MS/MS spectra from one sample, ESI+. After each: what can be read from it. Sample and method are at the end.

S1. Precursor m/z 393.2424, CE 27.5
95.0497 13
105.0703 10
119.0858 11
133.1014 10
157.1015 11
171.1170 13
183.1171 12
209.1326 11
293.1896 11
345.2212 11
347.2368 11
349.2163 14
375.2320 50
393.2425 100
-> Ion formula C26H33O3+; adduct and structure open. Confidence 1.00.
Annotated peaks: 393.2425: precursor | 375.2320: C26H31O2+ (loss of H2O) | 349.2163: C24H29O2+ (loss of C2H4O) | 347.2368: C25H31O+ (loss of CH2O2) | 345.2212: C25H29O+ (loss of CH4O2) | 209.1326: C16H17+ | 183.1171: C14H15+ | 171.1170: C13H15+ | 157.1015: C12H13+ | 133.1014: C10H13+ | 119.0858: C9H11+ | 105.0703: C8H9+ | 95.0497: C6H7O+

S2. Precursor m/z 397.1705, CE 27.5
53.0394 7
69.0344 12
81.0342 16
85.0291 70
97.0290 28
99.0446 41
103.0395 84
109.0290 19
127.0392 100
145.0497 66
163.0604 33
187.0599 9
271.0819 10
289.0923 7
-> C16H29O11+; most likely C16H28O11 as [M+H]+. No structure assigned. Class: Saccharolipids. Confidence 0.97.
Annotated peaks: 187.0599: C8H11O5+ | 163.0604: C6H11O5+ | 145.0497: C6H9O4+ | 127.0392: C6H7O3+ | 109.0290: C6H5O2+ | 103.0395: C4H7O3+ | 99.0446: C5H7O2+ | 97.0290: C5H5O2+ | 85.0291: C4H5O2+ | 81.0342: C5H5O+ | 69.0344: C4H5O+ | 53.0394: C4H5+

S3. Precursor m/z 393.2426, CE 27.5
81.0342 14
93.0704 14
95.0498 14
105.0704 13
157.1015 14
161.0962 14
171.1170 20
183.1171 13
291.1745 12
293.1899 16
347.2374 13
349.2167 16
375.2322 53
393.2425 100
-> Ion formula C26H33O3+; adduct and structure open. Confidence 1.00.
Annotated peaks: 393.2425: precursor | 375.2322: C26H31O2+ (loss of H2O) | 349.2167: C24H29O2+ (loss of C2H4O) | 347.2374: C25H31O+ (loss of CH2O2) | 293.1899: C21H25O+ | 291.1745: C21H23O+ | 183.1171: C14H15+ | 171.1170: C13H15+ | 161.0962: C11H13O+ | 157.1015: C12H13+ | 105.0704: C8H9+ | 95.0498: C6H7O+ | 93.0704: C7H9+ | 81.0342: C5H5O+

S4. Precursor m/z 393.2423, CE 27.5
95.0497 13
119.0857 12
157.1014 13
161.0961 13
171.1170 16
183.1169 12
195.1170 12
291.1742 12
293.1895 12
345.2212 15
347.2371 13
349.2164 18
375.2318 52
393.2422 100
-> Ion formula C26H33O3+; adduct and structure open. Confidence 1.00.
Annotated peaks: 393.2422: precursor | 375.2318: C26H31O2+ (loss of H2O) | 349.2164: C24H29O2+ (loss of C2H4O) | 347.2371: C25H31O+ (loss of CH2O2) | 345.2212: C25H29O+ (loss of CH4O2) | 291.1742: C21H23O+ | 195.1170: C15H15+ | 183.1169: C14H15+ | 171.1170: C13H15+ | 161.0961: C11H13O+ | 157.1014: C12H13+ | 119.0857: C9H11+ | 95.0497: C6H7O+

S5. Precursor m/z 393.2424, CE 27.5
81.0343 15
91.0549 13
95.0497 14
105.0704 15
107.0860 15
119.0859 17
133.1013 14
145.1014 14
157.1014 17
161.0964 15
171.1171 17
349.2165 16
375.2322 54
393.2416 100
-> Ion formula C26H33O3+; adduct and structure open. Confidence 1.00.
Annotated peaks: 393.2416: precursor | 375.2322: C26H31O2+ (loss of H2O) | 349.2165: C24H29O2+ (loss of C2H4O) | 171.1171: C13H15+ | 161.0964: C11H13O+ | 157.1014: C12H13+ | 145.1014: C11H13+ | 133.1013: C10H13+ | 119.0859: C9H11+ | 107.0860: C8H11+ | 105.0704: C8H9+ | 95.0497: C6H7O+ | 91.0549: C7H7+ | 81.0343: C5H5O+

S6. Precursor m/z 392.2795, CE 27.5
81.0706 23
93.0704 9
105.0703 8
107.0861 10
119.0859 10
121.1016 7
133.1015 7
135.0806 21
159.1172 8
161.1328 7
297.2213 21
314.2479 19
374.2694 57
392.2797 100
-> C23H38NO4+; most likely C23H37NO4 as [M+H]+. No structure assigned. Class: Steroids and steroid derivatives. Confidence 0.85.
Annotated peaks: 392.2797: precursor | 374.2694: C23H36NO3+ (loss of H2O) | 314.2479: C21H32NO+ (loss of C2H6O3) | 297.2213: C21H29O+ (loss of C2H9NO3) | 161.1328: C12H17+ | 159.1172: C12H15+ | 135.0806: C9H11O+ | 133.1015: C10H13+ | 121.1016: C9H13+ | 119.0859: C9H11+ | 107.0861: C8H11+ | 105.0703: C8H9+ | 93.0704: C7H9+ | 81.0706: C6H9+

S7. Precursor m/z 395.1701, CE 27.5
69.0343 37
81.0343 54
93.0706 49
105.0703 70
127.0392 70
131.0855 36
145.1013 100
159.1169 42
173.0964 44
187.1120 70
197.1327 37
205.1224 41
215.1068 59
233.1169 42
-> Ion formula C20H27O8+; adduct and structure open. Confidence 1.00.
Annotated peaks: 233.1169: C14H17O3+ | 215.1068: C14H15O2+ | 205.1224: C13H17O2+ | 197.1327: C15H17+ | 187.1120: C13H15O+ | 173.0964: C12H13O+ | 159.1169: C12H15+ | 145.1013: C11H13+ | 131.0855: C10H11+ | 127.0392: C6H7O3+ | 105.0703: C8H9+ | 93.0706: C7H9+ | 81.0343: C5H5O+ | 69.0343: C4H5O+

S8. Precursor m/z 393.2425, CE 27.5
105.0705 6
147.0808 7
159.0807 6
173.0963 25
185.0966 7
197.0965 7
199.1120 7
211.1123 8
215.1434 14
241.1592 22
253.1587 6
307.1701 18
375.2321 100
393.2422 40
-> Ion formula C26H33O3+; adduct and structure open. Confidence 1.00.
Annotated peaks: 393.2422: precursor | 375.2321: C26H31O2+ (loss of H2O) | 307.1701: C21H23O2+ (loss of C5H10O) | 253.1587: C18H21O+ | 241.1592: C17H21O+ | 215.1434: C15H19O+ | 211.1123: C15H15O+ | 199.1120: C14H15O+ | 197.0965: C14H13O+ | 185.0966: C13H13O+ | 173.0963: C12H13O+ | 159.0807: C11H11O+ | 147.0808: C10H11O+ | 105.0705: C8H9+

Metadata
Source given for the study: Melia azedarach
Mass spectrometer: Q Exactive
Title: Reference metabolome of Melia azedarach, several tissues, redundant spectra removed
